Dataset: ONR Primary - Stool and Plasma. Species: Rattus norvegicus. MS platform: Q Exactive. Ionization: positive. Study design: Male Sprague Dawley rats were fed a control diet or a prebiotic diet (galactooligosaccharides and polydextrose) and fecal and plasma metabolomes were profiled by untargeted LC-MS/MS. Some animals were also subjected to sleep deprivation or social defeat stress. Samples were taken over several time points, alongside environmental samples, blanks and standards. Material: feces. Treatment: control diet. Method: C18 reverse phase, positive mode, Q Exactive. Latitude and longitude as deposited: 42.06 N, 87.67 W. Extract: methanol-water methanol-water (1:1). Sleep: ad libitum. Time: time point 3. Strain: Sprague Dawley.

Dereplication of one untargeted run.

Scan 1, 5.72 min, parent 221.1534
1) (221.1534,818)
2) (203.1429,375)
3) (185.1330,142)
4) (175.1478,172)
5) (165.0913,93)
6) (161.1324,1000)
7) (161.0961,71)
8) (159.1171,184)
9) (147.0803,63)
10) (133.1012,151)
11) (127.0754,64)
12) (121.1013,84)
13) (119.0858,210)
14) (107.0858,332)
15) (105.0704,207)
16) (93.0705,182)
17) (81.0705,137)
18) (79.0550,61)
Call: Ion C14H21O2+, likely [M+H]+ of C14H20O2; structure open.
Peak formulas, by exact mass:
221.1534: C14H21O2+ (precursor)
203.1429: C14H19O+ (H2O lost)
185.1330: C14H17+ (2 H2O lost)
175.1478: C13H19+ (CH2O2 lost)
165.0913: C10H13O2+ (C4H8 lost)
161.1324: C12H17+ (C2H4O2 lost)
161.0961: C11H13O+ (C3H8O lost)
159.1171: C12H15+ (C2H6O2 lost)
147.0803: C10H11O+ (C4H10O lost)
133.1012: C10H13+ (C4H8O2 lost)
127.0754: C7H11O2+ (C7H10 lost)
121.1013: C9H13+
119.0858: C9H11+
107.0858: C8H11+
105.0704: C8H9+
93.0705: C7H9+
81.0705: C6H9+
79.0550: C6H7+

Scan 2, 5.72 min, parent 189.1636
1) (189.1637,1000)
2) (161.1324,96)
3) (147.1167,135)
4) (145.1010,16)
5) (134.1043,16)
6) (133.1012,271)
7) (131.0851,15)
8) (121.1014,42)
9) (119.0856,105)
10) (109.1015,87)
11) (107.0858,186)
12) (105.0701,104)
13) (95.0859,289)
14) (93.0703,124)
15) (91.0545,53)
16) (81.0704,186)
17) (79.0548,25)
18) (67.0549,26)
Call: Ion formula C14H21+; adduct and structure open.
Peak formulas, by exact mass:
189.1637: C14H21+ (precursor)
161.1324: C12H17+ (C2H4 lost)
147.1167: C11H15+ (C3H6 lost)
145.1010: C11H13+ (C3H8 lost)
133.1012: C10H13+ (C4H8 lost)
131.0851: C10H11+ (C4H10 lost)
121.1014: C9H13+ (C5H8 lost)
119.0856: C9H11+ (C5H10 lost)
109.1015: C8H13+ (C6H8 lost)
107.0858: C8H11+ (C6H10 lost)
105.0701: C8H9+ (C6H12 lost)
95.0859: C7H11+ (C7H10 lost)
93.0703: C7H9+ (C7H12 lost)
91.0545: C7H7+ (C7H14 lost)
81.0704: C6H9+
79.0548: C6H7+
67.0549: C5H7+

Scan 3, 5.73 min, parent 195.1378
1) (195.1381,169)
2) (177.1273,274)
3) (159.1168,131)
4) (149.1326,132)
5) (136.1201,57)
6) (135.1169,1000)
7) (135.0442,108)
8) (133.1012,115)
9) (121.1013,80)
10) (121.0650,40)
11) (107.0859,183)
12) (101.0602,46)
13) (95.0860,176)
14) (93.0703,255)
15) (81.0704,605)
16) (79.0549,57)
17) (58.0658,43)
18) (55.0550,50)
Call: Ion C12H19O2+, likely [M+H]+ of C12H18O2; structure open. Class: Lactones.
Peak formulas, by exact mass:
195.1381: C12H19O2+ (precursor)
177.1273: C12H17O+ (H2O lost)
159.1168: C12H15+ (2 H2O lost)
149.1326: C11H17+ (CH2O2 lost)
135.1169: C10H15+ (C2H4O2 lost)
133.1012: C10H13+ (C2H6O2 lost)
121.1013: C9H13+ (C3H6O2 lost)
107.0859: C8H11+ (C4H8O2 lost)
101.0602: C5H9O2+ (C7H10 lost)
95.0860: C7H11+
93.0703: C7H9+
81.0704: C6H9+
79.0549: C6H7+
55.0550: C4H7+

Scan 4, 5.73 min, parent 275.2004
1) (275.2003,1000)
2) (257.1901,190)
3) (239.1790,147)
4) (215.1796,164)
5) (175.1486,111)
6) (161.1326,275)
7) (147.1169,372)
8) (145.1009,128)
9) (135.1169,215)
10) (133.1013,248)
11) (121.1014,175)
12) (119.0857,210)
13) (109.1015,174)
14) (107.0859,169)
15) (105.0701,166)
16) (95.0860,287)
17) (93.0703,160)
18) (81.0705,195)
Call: Ion formula C18H27O2+; adduct and structure open. Class: Fatty Acyls.
Peak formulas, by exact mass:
275.2003: C18H27O2+ (precursor)
257.1901: C18H25O+ (H2O lost)
239.1790: C18H23+ (2 H2O lost)
215.1796: C16H23+ (C2H4O2 lost)
175.1486: C13H19+
161.1326: C12H17+
147.1169: C11H15+
145.1009: C11H13+
135.1169: C10H15+
133.1013: C10H13+
121.1014: C9H13+
119.0857: C9H11+
109.1015: C8H13+
107.0859: C8H11+
105.0701: C8H9+
95.0860: C7H11+
93.0703: C7H9+
81.0705: C6H9+

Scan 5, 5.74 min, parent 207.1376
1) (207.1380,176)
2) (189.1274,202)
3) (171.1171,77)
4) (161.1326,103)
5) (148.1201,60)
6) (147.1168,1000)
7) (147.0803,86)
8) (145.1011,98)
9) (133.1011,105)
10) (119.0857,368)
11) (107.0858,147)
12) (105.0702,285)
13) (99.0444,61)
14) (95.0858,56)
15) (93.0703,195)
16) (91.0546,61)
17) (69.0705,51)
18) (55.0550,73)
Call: Ion formula C13H19O2+; adduct and structure open.
Peak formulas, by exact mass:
207.1380: C13H19O2+ (precursor)
189.1274: C13H17O+ (H2O lost)
171.1171: C13H15+ (2 H2O lost)
161.1326: C12H17+ (CH2O2 lost)
147.1168: C11H15+ (C2H4O2 lost)
147.0803: C10H11O+ (C3H8O lost)
145.1011: C11H13+ (C2H6O2 lost)
133.1011: C10H13+ (C3H6O2 lost)
119.0857: C9H11+ (C4H8O2 lost)
107.0858: C8H11+
105.0702: C8H9+
99.0444: C5H7O2+
95.0858: C7H11+
93.0703: C7H9+
91.0546: C7H7+
69.0705: C5H9+
55.0550: C4H7+

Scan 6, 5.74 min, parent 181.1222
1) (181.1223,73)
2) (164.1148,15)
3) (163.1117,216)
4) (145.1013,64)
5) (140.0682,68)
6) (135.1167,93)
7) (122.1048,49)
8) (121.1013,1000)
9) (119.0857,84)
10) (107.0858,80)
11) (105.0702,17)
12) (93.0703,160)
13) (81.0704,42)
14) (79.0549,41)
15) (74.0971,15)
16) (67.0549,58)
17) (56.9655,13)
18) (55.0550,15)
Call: Ion C11H17O2+, likely [M+H]+ of C11H16O2; structure open.
Peak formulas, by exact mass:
181.1223: C11H17O2+ (precursor)
163.1117: C11H15O+ (H2O lost)
145.1013: C11H13+ (2 H2O lost)
135.1167: C10H15+ (CH2O2 lost)
121.1013: C9H13+ (C2H4O2 lost)
119.0857: C9H11+ (C2H6O2 lost)
107.0858: C8H11+ (C3H6O2 lost)
93.0703: C7H9+ (C4H8O2 lost)
81.0704: C6H9+
79.0549: C6H7+
67.0549: C5H7+

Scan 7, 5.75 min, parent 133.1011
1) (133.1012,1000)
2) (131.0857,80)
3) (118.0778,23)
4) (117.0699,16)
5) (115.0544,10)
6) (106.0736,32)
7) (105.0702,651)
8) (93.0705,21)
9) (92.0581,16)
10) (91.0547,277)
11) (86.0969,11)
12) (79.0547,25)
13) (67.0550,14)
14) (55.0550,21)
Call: Ion formula C10H13+; adduct and structure open.
Peak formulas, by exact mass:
133.1012: C10H13+ (precursor)
105.0702: C8H9+ (C2H4 lost)
91.0547: C7H7+ (C3H6 lost)

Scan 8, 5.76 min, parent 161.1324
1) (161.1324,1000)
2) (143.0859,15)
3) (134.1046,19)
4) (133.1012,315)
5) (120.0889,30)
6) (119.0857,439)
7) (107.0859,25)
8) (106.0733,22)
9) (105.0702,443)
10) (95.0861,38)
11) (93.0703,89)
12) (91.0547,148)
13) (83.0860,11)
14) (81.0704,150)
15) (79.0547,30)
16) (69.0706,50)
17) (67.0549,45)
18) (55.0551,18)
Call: Ion formula C12H17+; adduct and structure open.
Peak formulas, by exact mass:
161.1324: C12H17+ (precursor)
133.1012: C10H13+ (C2H4 lost)
119.0857: C9H11+ (C3H6 lost)
107.0859: C8H11+ (C4H6 lost)
105.0702: C8H9+ (C4H8 lost)
95.0861: C7H11+ (C5H6 lost)
93.0703: C7H9+ (C5H8 lost)
91.0547: C7H7+ (C5H10 lost)
81.0704: C6H9+ (C6H8 lost)
79.0547: C6H7+ (C6H10 lost)
69.0706: C5H9+ (C7H8 lost)
67.0549: C5H7+ (C7H10 lost)
55.0551: C4H7+

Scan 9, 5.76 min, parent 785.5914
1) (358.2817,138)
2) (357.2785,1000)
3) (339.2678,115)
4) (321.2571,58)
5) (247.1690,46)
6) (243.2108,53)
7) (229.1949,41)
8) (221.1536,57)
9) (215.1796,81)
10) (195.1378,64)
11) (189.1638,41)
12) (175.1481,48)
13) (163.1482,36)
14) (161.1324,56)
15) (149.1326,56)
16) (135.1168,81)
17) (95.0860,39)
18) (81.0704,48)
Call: Ion formula C48H81O8+; adduct and structure open. Class: Steroids and steroid derivatives.
Candidates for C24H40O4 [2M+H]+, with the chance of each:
Deoxycholic acid, CC(CCC(=O)O)C1CCC2C3CCC4CC(O)CCC4(C)C3CC(O)C12C (30%)
ChenoDeoxyCholic acid, CC(CCC(=O)O)C1CCC2C3C(O)CC4CC(O)CCC4(C)C3CCC12C (13%)
Hyodeoxycholic acid, CC(CCC(=O)O)C1CCC2C3CC(O)C4CC(O)CCC4(C)C3CCC12C (5%)
CC(CCC(=O)O)C1CCC2C3CCC4CC(O)CCC4(C)C3C(O)CC12C (4%)
1beta,3alpha-Dihydroxy-5beta-cholan-24-oic Acid, CC(CCC(=O)O)C1CCC2C3CCC4CC(O)CC(O)C4(C)C3CCC12C (3%)
none of these (45%)
Peak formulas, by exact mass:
357.2785: C24H37O2+
339.2678: C24H35O+
321.2571: C24H33+
247.1690: C16H23O2+
243.2108: C18H27+
229.1949: C17H25+
221.1536: C14H21O2+
215.1796: C16H23+
195.1378: C12H19O2+
189.1638: C14H21+
175.1481: C13H19+
161.1324: C12H17+
149.1326: C11H17+
135.1168: C10H15+
81.0704: C6H9+

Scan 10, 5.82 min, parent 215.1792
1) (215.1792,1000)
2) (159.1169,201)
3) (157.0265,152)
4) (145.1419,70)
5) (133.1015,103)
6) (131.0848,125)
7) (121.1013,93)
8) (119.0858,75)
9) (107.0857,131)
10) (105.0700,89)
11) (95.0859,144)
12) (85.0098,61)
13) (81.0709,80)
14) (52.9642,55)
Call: Ion formula C16H23+; adduct and structure open.
Peak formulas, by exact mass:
215.1792: C16H23+ (precursor)
159.1169: C12H15+ (C4H8 lost)
133.1015: C10H13+ (C6H10 lost)
131.0848: C10H11+ (C6H12 lost)
121.1013: C9H13+ (C7H10 lost)
119.0858: C9H11+ (C7H12 lost)
107.0857: C8H11+
105.0700: C8H9+
95.0859: C7H11+
81.0709: C6H9+

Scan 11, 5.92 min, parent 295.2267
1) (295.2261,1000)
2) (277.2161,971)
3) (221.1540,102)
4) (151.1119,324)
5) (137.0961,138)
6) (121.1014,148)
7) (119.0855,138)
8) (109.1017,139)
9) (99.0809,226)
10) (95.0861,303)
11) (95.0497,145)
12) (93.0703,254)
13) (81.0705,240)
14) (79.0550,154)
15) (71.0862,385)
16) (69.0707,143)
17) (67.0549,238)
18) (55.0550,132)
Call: Ion C18H31O3+, likely [M+H]+ of C18H30O3; structure open.
Peak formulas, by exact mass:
295.2261: C18H31O3+ (precursor)
277.2161: C18H29O2+ (H2O lost)
221.1540: C14H21O2+ (C4H10O lost)
151.1119: C10H15O+
137.0961: C9H13O+
121.1014: C9H13+
119.0855: C9H11+
109.1017: C8H13+
99.0809: C6H11O+
95.0861: C7H11+
95.0497: C6H7O+
93.0703: C7H9+
81.0705: C6H9+
79.0550: C6H7+
71.0862: C5H11+
69.0707: C5H9+
67.0549: C5H7+
55.0550: C4H7+

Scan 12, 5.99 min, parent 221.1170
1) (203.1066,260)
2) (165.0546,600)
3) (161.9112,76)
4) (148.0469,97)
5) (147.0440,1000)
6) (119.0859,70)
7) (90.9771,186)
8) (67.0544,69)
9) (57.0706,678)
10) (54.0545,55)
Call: Ion C13H17O3+, likely [M+H]+ of C13H16O3; structure open. Class: Cinnamic acids and derivatives.
Candidates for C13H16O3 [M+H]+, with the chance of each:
3-(3-tert-butyl-4-hydroxyphenyl)prop-2-enoic acid, CC(C)(C)c1cc(C=CC(=O)O)ccc1O (47%)
3-(4-butoxyphenyl)prop-2-enoic acid, CCCCOc1ccc(C=CC(=O)O)cc1 (6%)
3-(5-tert-butyl-2-hydroxyphenyl)prop-2-enoic acid, CC(C)(C)c1ccc(O)c(C=CC(=O)O)c1 (5%)
3-[4-(2-methylpropoxy)phenyl]prop-2-enoic acid, CC(C)COc1ccc(C=CC(=O)O)cc1 (4%)
none of these (38%)
Peak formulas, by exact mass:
203.1066: C13H15O2+ (H2O lost)
165.0546: C9H9O3+ (C4H8 lost)
147.0440: C9H7O2+ (C4H10O lost)
119.0859: C9H11+
67.0544: C5H7+
57.0706: C4H9+
